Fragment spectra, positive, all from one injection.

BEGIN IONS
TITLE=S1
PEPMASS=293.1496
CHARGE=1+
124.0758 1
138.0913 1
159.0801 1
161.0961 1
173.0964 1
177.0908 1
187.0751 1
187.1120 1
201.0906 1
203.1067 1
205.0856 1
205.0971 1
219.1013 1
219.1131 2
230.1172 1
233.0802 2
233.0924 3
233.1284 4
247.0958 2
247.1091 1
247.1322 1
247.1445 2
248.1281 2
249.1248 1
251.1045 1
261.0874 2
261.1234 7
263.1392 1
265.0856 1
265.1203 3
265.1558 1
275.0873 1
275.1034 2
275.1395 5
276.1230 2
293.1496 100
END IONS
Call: Composition C15H21N2O4+; not identified further. Observed at 344 s.
Peak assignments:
  124.0758 C7H10NO+
  138.0913 C8H12NO+
  159.0801 C11H11O+
  161.0961 C11H13O+
  173.0964 C12H13O+
  177.0908 C11H13O2+
  187.0751 C12H11O2+
  187.1120 C13H15O+
  201.0906 C13H13O2+ loss of C2H8N2O2
  203.1067 C13H15O2+ loss of C2H6N2O2
  205.0856 C12H13O3+ loss of C3H8N2O
  205.0971 C11H13N2O2+ loss of C4H8O2
  219.1013 C13H15O3+ loss of C2H6N2O
  219.1131 C12H15N2O2+ loss of C3H6O2
  230.1172 C14H16NO2+ loss of CH5NO2
  233.0924 C12H13N2O3+ loss of C3H8O
  233.1284 C13H17N2O2+ loss of C2H4O2
  247.1091 C13H15N2O3+ loss of C2H6O
  247.1445 C14H19N2O2+ loss of CH2O2
  248.1281 C14H18NO3+ loss of CH3NO
  249.1248 C13H17N2O3+ loss of C2H4O
  261.1234 C14H17N2O3+ loss of CH4O
  263.1392 C14H19N2O3+ loss of CH2O
  265.1558 C14H21N2O3+ loss of CO
  275.1395 C15H19N2O3+ loss of H2O
  276.1230 C15H18NO4+ loss of NH3
  293.1496 C15H21N2O4+ (precursor)

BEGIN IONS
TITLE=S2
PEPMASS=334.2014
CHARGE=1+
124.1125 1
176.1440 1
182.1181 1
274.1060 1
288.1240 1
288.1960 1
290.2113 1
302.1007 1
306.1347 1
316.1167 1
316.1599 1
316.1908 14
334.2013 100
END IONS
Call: C19H28NO4+; most likely C19H27NO4 as [M+H]+. No structure assigned. Observed at 350 s.
Chance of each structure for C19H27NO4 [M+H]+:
  Drotebanol, COc1ccc2c(c1OC)C13CCN(C)C(C2)C1(O)CCC(O)C3 (0.47)
  CC1CN2C(=O)C3CCCC4(O)C(O)CCC45C(=O)C1CC2C35C (0.04)
  O=C1CC2C3CCC4CCN5CCC4(C3CCC2(C(=O)O)C1)C5O (in silico) (0.03)
  something else (0.46)
Peak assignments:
  124.1125 C8H14N+
  288.1960 C18H26NO2+ loss of CH2O2
  290.2113 C18H28NO2+ loss of CO2
  316.1908 C19H26NO3+ loss of H2O
  334.2013 C19H28NO4+ (precursor)

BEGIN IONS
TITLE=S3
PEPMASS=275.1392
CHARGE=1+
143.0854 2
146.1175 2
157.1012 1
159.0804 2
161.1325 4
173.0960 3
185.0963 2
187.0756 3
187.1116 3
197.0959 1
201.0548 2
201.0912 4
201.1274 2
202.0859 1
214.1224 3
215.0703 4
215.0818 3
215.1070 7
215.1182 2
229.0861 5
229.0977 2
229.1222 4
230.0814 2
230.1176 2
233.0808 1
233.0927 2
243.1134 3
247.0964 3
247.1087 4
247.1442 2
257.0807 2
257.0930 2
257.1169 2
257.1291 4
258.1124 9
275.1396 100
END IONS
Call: Tentative composition C15H19N2O3+. Observed at 339 s.
Peak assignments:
  143.0854 C11H11+
  157.1012 C12H13+
  159.0804 C11H11O+
  161.1325 C12H17+
  173.0960 C12H13O+
  185.0963 C13H13O+ loss of C2H6N2O2
  187.0756 C12H11O2+ loss of C3H8N2O
  187.1116 C13H15O+ loss of C2H4N2O2
  197.0959 C14H13O+ loss of CH6N2O2
  201.0548 C12H9O3+ loss of C3H10N2
  201.0912 C13H13O2+ loss of C2H6N2O
  201.1274 C14H17O+ loss of CH2N2O2
  202.0859 C12H12NO2+ loss of C3H7NO
  214.1224 C14H16NO+ loss of CH3NO2
  215.0703 C13H11O3+ loss of C2H8N2
  215.0818 C12H11N2O2+ loss of C3H8O
  215.1070 C14H15O2+ loss of CH4N2O
  215.1182 C13H15N2O+ loss of C2H4O2
  229.0861 C14H13O3+ loss of CH6N2
  229.0977 C13H13N2O2+ loss of C2H6O
  230.0814 C13H12NO3+ loss of C2H7N
  230.1176 C14H16NO2+ loss of CH3NO
  233.0927 C12H13N2O3+ loss of C3H6
  243.1134 C14H15N2O2+ loss of CH4O
  247.1087 C13H15N2O3+ loss of C2H4
  247.1442 C14H19N2O2+ loss of CO
  257.1291 C15H17N2O2+ loss of H2O
  258.1124 C15H16NO3+ loss of NH3
  275.1396 C15H19N2O3+ (precursor)

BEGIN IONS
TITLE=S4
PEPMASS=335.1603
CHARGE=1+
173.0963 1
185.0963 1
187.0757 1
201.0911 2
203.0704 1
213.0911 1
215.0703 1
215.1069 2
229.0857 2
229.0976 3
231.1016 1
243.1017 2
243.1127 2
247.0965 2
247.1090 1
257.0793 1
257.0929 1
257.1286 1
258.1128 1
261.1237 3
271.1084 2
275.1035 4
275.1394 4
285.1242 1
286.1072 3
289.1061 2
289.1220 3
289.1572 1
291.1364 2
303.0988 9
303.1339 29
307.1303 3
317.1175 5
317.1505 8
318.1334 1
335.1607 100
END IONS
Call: Composition C17H23N2O5+; not identified further. Observed at 339 s.
Peak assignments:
  173.0963 C12H13O+
  185.0963 C13H13O+
  187.0757 C12H11O2+
  201.0911 C13H13O2+
  215.1069 C14H15O2+
  229.0857 C14H13O3+
  229.0976 C13H13N2O2+
  231.1016 C14H15O3+
  243.1017 C15H15O3+ loss of C2H8N2O2
  243.1127 C14H15N2O2+ loss of C3H8O3
  247.0965 C14H15O4+ loss of C3H8N2O
  257.0929 C14H13N2O3+ loss of C3H10O2
  257.1286 C15H17N2O2+ loss of C2H6O3
  261.1237 C14H17N2O3+ loss of C3H6O2
  271.1084 C15H15N2O3+ loss of C2H8O2
  275.1035 C14H15N2O4+ loss of C3H8O
  275.1394 C15H19N2O3+ loss of C2H4O2
  285.1242 C16H17N2O3+ loss of CH6O2
  286.1072 C16H16NO4+ loss of CH7NO
  303.1339 C16H19N2O4+ loss of CH4O
  307.1303 C15H19N2O5+ loss of C2H4
  317.1505 C17H21N2O4+ loss of H2O
  318.1334 C17H20NO5+ loss of NH3
  335.1607 C17H23N2O5+ (precursor)

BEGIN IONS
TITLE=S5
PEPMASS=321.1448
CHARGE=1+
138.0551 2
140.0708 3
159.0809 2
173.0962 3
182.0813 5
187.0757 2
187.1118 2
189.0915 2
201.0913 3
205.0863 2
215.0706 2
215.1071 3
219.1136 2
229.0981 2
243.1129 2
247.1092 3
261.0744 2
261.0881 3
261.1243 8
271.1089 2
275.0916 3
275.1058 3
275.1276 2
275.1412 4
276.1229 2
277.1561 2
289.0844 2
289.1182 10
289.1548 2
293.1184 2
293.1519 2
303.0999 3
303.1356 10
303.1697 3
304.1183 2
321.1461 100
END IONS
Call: Composition C16H21N2O5+; not identified further. Observed at 346 s.
Peak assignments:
  138.0551 C7H8NO2+
  140.0708 C7H10NO2+
  159.0809 C11H11O+
  173.0962 C12H13O+
  182.0813 C9H12NO3+
  187.0757 C12H11O2+
  187.1118 C13H15O+
  189.0915 C12H13O2+
  201.0913 C13H13O2+
  205.0863 C12H13O3+
  215.0706 C13H11O3+
  215.1071 C14H15O2+
  219.1136 C12H15N2O2+
  229.0981 C13H13N2O2+ loss of C3H8O3
  243.1129 C14H15N2O2+ loss of C2H6O3
  247.1092 C13H15N2O3+ loss of C3H6O2
  261.0881 C13H13N2O4+ loss of C3H8O
  261.1243 C14H17N2O3+ loss of C2H4O2
  271.1089 C15H15N2O3+ loss of CH6O2
  275.0916 C15H15O5+ loss of CH6N2
  276.1229 C15H18NO4+ loss of CH3NO
  277.1561 C15H21N2O3+ loss of CO2
  289.1182 C15H17N2O4+ loss of CH4O
  303.1356 C16H19N2O4+ loss of H2O
  304.1183 C16H18NO5+ loss of NH3
  321.1461 C16H21N2O5+ (precursor)

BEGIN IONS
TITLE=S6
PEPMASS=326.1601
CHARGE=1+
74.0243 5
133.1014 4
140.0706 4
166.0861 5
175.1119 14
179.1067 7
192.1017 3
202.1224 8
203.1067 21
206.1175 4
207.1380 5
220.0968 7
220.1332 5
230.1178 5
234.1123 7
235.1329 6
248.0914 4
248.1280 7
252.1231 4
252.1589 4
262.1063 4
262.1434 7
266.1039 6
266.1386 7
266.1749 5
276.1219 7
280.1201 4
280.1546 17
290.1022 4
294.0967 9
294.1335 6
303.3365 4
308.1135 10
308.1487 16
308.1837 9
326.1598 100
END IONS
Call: C16H24NO6+; most likely C16H23NO6 as [M+H]+. No structure assigned. Likely class: Carboxylic acids and derivatives. Observed at 354 s.
Peak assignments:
  74.0243 C2H4NO2+
  133.1014 C10H13+
  140.0706 C7H10NO2+
  166.0861 C9H12NO2+
  175.1119 C12H15O+
  179.1067 C11H15O2+
  192.1017 C11H14NO2+
  202.1224 C13H16NO+
  203.1067 C13H15O2+
  206.1175 C12H16NO2+
  207.1380 C13H19O2+
  220.0968 C12H14NO3+
  220.1332 C13H18NO2+
  230.1178 C14H16NO2+ loss of C2H8O4
  234.1123 C13H16NO3+ loss of C3H8O3
  235.1329 C14H19O3+ loss of C2H5NO3
  248.1280 C14H18NO3+ loss of C2H6O3
  252.1231 C13H18NO4+ loss of C3H6O2
  266.1039 C13H16NO5+ loss of C3H8O
  266.1386 C14H20NO4+ loss of C2H4O2
  280.1546 C15H22NO4+ loss of CH2O2
  294.1335 C15H20NO5+ loss of CH4O
  326.1598 C16H24NO6+ (precursor)

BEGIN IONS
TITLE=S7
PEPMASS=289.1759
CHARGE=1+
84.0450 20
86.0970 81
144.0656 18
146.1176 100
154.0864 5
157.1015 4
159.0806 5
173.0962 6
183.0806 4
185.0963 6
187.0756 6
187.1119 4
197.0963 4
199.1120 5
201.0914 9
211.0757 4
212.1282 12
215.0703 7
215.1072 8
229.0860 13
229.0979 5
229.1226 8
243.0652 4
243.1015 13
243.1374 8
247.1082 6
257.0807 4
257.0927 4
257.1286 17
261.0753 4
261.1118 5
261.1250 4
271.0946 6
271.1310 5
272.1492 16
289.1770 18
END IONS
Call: C13H25N2O5+; most likely C13H24N2O5 as [M+H]+. No structure assigned. Likely class: Carboxylic acids and derivatives. Observed at 362 s.
Peak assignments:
  84.0450 C4H6NO+
  86.0970 C5H12N+
  144.0656 C6H10NO3+
  146.1176 C7H16NO2+
  154.0864 C8H12NO2+
  157.1015 C12H13+
  159.0806 C11H11O+
  173.0962 C12H13O+
  212.1282 C11H18NO3+ loss of C2H7NO2
  272.1492 C13H22NO5+ loss of NH3
  289.1770 C13H25N2O5+ (precursor)

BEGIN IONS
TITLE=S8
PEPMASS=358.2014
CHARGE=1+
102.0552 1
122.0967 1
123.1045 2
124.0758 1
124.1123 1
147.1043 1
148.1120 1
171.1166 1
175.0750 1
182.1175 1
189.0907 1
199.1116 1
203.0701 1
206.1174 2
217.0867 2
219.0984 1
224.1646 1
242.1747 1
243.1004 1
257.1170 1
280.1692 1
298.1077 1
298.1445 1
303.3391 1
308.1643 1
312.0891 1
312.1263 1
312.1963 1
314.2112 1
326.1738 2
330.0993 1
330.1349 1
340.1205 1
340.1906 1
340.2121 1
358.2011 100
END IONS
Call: Composition C21H28NO4+; not identified further. Observed at 342 s.
Peak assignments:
  102.0552 C4H8NO2+
  122.0967 C8H12N+
  124.0758 C7H10NO+
  124.1123 C8H14N+
  147.1043 C10H13N+•
  148.1120 C10H14N+
  171.1166 C13H15+
  175.0750 C11H11O2+
  182.1175 C10H16NO2+
  189.0907 C12H13O2+
  199.1116 C14H15O+
  203.0701 C12H11O3+
  206.1174 C12H16NO2+
  217.0867 C13H13O3+
  224.1646 C13H22NO2+
  257.1170 C16H17O3+
  298.1445 C18H20NO3+ loss of C3H8O
  308.1643 C20H22NO2+ loss of CH6O2
  312.1963 C20H26NO2+ loss of CH2O2
  340.1906 C21H26NO3+ loss of H2O
  358.2011 C21H28NO4+ (precursor)

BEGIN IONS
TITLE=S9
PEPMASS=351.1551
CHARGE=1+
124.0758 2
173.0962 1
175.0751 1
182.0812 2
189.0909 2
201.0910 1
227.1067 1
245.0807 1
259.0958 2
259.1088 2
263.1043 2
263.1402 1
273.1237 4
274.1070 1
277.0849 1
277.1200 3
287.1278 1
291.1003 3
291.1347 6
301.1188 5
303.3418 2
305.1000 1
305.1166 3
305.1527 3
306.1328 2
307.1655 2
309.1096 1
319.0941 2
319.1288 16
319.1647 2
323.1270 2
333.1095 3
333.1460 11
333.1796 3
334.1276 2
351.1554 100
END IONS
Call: Composition C17H23N2O6+; not identified further. Observed at 342 s.
Peak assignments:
  124.0758 C7H10NO+
  173.0962 C12H13O+
  175.0751 C11H11O2+
  182.0812 C9H12NO3+
  189.0909 C12H13O2+
  201.0910 C13H13O2+
  227.1067 C15H15O2+
  245.0807 C14H13O4+
  259.1088 C14H15N2O3+ loss of C3H8O3
  263.1402 C14H19N2O3+ loss of C3H4O3
  273.1237 C15H17N2O3+ loss of C2H6O3
  277.1200 C14H17N2O4+ loss of C3H6O2
  291.1347 C15H19N2O4+ loss of C2H4O2
  301.1188 C16H17N2O4+ loss of CH6O2
  307.1655 C16H23N2O4+ loss of CO2
  309.1096 C14H17N2O6+ loss of C3H6
  319.1288 C16H19N2O5+ loss of CH4O
  333.1460 C17H21N2O5+ loss of H2O
  351.1554 C17H23N2O6+ (precursor)

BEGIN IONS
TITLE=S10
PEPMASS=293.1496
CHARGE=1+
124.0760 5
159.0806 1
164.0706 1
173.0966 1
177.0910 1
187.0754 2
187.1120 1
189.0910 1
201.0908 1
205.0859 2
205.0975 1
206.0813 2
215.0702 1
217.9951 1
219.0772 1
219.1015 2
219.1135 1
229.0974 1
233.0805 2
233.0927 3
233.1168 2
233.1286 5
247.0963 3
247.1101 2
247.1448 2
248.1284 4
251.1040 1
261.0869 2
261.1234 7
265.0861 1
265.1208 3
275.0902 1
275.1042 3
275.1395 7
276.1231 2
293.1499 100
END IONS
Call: Composition C15H21N2O4+; not identified further. Observed at 350 s.
Peak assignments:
  124.0760 C7H10NO+
  159.0806 C11H11O+
  164.0706 C9H10NO2+
  173.0966 C12H13O+
  177.0910 C11H13O2+
  187.0754 C12H11O2+
  187.1120 C13H15O+
  189.0910 C12H13O2+
  201.0908 C13H13O2+ loss of C2H8N2O2
  205.0859 C12H13O3+ loss of C3H8N2O
  205.0975 C11H13N2O2+ loss of C4H8O2
  206.0813 C11H12NO3+ loss of C4H9NO
  215.0702 C13H11O3+ loss of C2H10N2O
  219.0772 C11H11N2O3+ loss of C4H10O
  219.1015 C13H15O3+ loss of C2H6N2O
  219.1135 C12H15N2O2+ loss of C3H6O2
  229.0974 C13H13N2O2+ loss of C2H8O2
  233.0805 C13H13O4+ loss of C2H8N2
  233.0927 C12H13N2O3+ loss of C3H8O
  233.1168 C14H17O3+ loss of CH4N2O
  233.1286 C13H17N2O2+ loss of C2H4O2
  247.0963 C14H15O4+ loss of CH6N2
  247.1448 C14H19N2O2+ loss of CH2O2
  248.1284 C14H18NO3+ loss of CH3NO
  251.1040 C12H15N2O4+ loss of C3H6
  261.1234 C14H17N2O3+ loss of CH4O
  275.1395 C15H19N2O3+ loss of H2O
  276.1231 C15H18NO4+ loss of NH3
  293.1499 C15H21N2O4+ (precursor)

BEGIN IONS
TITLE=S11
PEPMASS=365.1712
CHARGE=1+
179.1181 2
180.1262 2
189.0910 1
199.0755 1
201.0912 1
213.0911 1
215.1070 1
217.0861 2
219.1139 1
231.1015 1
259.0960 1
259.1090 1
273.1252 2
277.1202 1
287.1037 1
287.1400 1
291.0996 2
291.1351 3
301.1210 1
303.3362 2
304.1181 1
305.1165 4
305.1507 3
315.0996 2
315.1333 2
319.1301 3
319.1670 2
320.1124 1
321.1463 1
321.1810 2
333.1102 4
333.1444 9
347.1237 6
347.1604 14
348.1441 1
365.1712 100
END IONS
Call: Composition C18H25N2O6+; not identified further. Observed at 348 s.
Peak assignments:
  179.1181 C10H15N2O+
  180.1262 C10H16N2O+•
  189.0910 C12H13O2+
  199.0755 C13H11O2+
  201.0912 C13H13O2+
  213.0911 C14H13O2+
  215.1070 C14H15O2+
  217.0861 C13H13O3+
  219.1139 C12H15N2O2+
  231.1015 C14H15O3+
  259.1090 C14H15N2O3+
  287.1037 C15H15N2O4+ loss of C3H10O2
  287.1400 C16H19N2O3+ loss of C2H6O3
  291.1351 C15H19N2O4+ loss of C3H6O2
  304.1181 C16H18NO5+ loss of C2H7NO
  305.1507 C16H21N2O4+ loss of C2H4O2
  319.1301 C16H19N2O5+ loss of C2H6O
  319.1670 C17H23N2O4+ loss of CH2O2
  321.1810 C17H25N2O4+ loss of CO2
  333.1444 C17H21N2O5+ loss of CH4O
  347.1604 C18H23N2O5+ loss of H2O
  348.1441 C18H22NO6+ loss of NH3
  365.1712 C18H25N2O6+ (precursor)

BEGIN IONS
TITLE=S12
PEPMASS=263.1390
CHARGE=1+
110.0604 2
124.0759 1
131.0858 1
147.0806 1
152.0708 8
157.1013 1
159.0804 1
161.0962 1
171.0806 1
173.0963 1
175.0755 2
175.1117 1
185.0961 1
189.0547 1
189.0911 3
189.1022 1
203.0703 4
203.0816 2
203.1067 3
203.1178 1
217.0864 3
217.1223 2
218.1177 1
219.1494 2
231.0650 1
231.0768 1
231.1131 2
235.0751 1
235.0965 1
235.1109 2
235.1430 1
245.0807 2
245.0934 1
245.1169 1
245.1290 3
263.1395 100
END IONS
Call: Tentative composition C14H19N2O3+. May be an in-source fragment. Observed at 355 s.
Peak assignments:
  110.0604 C6H8NO+
  124.0759 C7H10NO+
  131.0858 C10H11+
  147.0806 C10H11O+
  152.0708 C8H10NO2+
  157.1013 C12H13+
  159.0804 C11H11O+
  161.0962 C11H13O+
  171.0806 C12H11O+ loss of C2H8N2O2
  173.0963 C12H13O+ loss of C2H6N2O2
  175.0755 C11H11O2+ loss of C3H8N2O
  175.1117 C12H15O+ loss of C2H4N2O2
  185.0961 C13H13O+ loss of CH6N2O2
  189.0547 C11H9O3+ loss of C3H10N2
  189.0911 C12H13O2+ loss of C2H6N2O
  189.1022 C11H13N2O+ loss of C3H6O2
  203.0703 C12H11O3+ loss of C2H8N2
  203.0816 C11H11N2O2+ loss of C3H8O
  203.1067 C13H15O2+ loss of CH4N2O
  203.1178 C12H15N2O+ loss of C2H4O2
  217.0864 C13H13O3+ loss of CH6N2
  218.1177 C13H16NO2+ loss of CH3NO
  219.1494 C13H19N2O+ loss of CO2
  231.1131 C13H15N2O2+ loss of CH4O
  245.1290 C14H17N2O2+ loss of H2O
  263.1395 C14H19N2O3+ (precursor)

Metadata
Listed for the study as a whole: Synechococcus, environmental samples
Mass spectrometer: Orbitrap QExactive HF
Preparation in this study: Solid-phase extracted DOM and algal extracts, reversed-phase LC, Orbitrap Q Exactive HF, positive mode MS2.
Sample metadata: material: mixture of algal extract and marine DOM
Project: DOM Interlab-LCMS 2021 - lab15
